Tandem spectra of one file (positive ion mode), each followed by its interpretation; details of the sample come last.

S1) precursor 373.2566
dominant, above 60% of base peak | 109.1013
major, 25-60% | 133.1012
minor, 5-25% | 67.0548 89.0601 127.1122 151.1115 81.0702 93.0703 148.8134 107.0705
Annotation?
The ion is C20H37O6+. Estimated probability 1.00. Elutes at 571 s.
Assigned peaks: 151.1115 C10H15O+ | 133.1012 C10H13+ | 127.1122 C8H15O+ | 109.1013 C8H13+ | 107.0705 C4H11O3+ | 93.0703 C7H9+ | 89.0601 C4H9O2+ | 81.0702 C6H9+ | 67.0548 C5H7+
Structure candidates, most likely first: verbalactone, CCCCCC1CC(O)CC(=O)OC(CCCCC)CC(O)CC(=O)O1 as [M+H]+ (9%) | 4-Hydroxy-10-methyl-2-oxecanone, CC1CCCCCC(O)CC(=O)O1 as [2M+H]+ (4%) | 4-hydroxy-6-(3-methylbutyl)oxan-2-one, CC(C)CCC1CC(O)CC(=O)O1 as [2M+H]+ (4%) | 4-hydroxy-6-pentyloxan-2-one, CCCCCC1CC(O)CC(=O)O1 as [2M+H]+ (3%) | something else (80%)

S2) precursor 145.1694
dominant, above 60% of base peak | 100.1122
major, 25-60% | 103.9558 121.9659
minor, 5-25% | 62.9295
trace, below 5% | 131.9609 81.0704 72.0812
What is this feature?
Ion C8H21N2+, likely [M+H]+ of C8H20N2; structure open. Estimated probability 0.95. Elutes at 572 s.
Assigned peaks: 100.1122 C6H14N+
Structure candidates for C8H20N2 [M+H]+, most likely first: N,N'-diethylbutane-1,4-diamine, CCNCCCCNCC (19%) | something else (81%)

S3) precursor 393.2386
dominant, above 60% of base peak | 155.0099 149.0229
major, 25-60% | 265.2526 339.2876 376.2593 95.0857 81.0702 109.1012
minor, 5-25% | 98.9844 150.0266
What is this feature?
The ion is C19H38O6P+. Estimated probability 0.92. Elutes at 582 s.
Assigned peaks: 265.2526 C18H33O+ | 155.0099 C3H8O5P+ | 149.0229 C8H5O3+ | 109.1012 C8H13+ | 98.9844 H4O4P+ | 95.0857 C7H11+ | 81.0702 C6H9+

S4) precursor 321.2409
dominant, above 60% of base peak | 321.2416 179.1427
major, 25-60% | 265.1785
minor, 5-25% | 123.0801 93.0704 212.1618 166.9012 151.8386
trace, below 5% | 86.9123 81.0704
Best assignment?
The ion is C20H33O3+. Estimated probability 1.00. Elutes at 590 s.
Assigned peaks: 321.2416 precursor | 265.1785 C16H25O3+ | 179.1427 C12H19O+ | 123.0801 C8H11O+ | 93.0704 C7H9+ | 81.0704 C6H9+

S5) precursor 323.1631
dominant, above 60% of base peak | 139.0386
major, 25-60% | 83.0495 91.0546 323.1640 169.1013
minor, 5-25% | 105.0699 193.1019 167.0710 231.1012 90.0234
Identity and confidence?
The ion is C21H23O3+. Estimated probability 0.99. Elutes at 614 s.
Assigned peaks: 323.1640 precursor | 231.1012 C14H15O3+ | 193.1019 C15H13+ | 169.1013 C13H13+ | 167.0710 C9H11O3+ | 139.0386 C7H7O3+ | 105.0699 C8H9+ | 91.0546 C7H7+ | 83.0495 C5H7O+

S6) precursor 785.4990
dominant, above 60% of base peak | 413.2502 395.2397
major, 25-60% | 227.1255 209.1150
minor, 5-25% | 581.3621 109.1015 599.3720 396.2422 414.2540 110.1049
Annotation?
Unknown. Elutes at 616 s.

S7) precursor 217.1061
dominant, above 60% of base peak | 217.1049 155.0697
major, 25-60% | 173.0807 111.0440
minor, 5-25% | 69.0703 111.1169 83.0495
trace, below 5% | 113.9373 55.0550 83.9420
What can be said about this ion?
Not annotated. Elutes at 642 s.

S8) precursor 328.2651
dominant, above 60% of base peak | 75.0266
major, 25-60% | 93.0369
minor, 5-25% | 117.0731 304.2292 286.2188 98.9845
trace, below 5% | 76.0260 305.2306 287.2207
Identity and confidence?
Ion C19H38NOS+; neutral C19H37NOS, RDBE 2; structure open. Elutes at 785 s.
Assigned peaks: 286.2188 C16H32NOS+ | 117.0731 C6H13S+ | 93.0369 C3H9OS+ | 75.0266 C3H7S+

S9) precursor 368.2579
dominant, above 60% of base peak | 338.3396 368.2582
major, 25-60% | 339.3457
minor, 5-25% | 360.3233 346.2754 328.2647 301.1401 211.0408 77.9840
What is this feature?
No confident match or formula. Elutes at 811 s.

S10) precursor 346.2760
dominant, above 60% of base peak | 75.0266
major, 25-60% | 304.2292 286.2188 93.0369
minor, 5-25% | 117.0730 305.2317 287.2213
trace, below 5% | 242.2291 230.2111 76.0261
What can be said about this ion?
Ion C19H40NO2S+; neutral C19H39NO2S, RDBE 1; structure open. Elutes at 836 s.
Assigned peaks: 304.2292 C16H34NO2S+ | 286.2188 C16H32NOS+ | 230.2111 C13H28NO2+ | 117.0730 C6H13S+ | 93.0369 C3H9OS+ | 75.0266 C3H7S+

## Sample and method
The study covers: Bacteria, Fungi
Instrument: Q Exactive Plus
Material: building material coupon swab
Setting: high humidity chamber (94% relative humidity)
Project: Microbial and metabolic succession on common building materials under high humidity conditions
Tags: metabolomics, built environment
MassIVE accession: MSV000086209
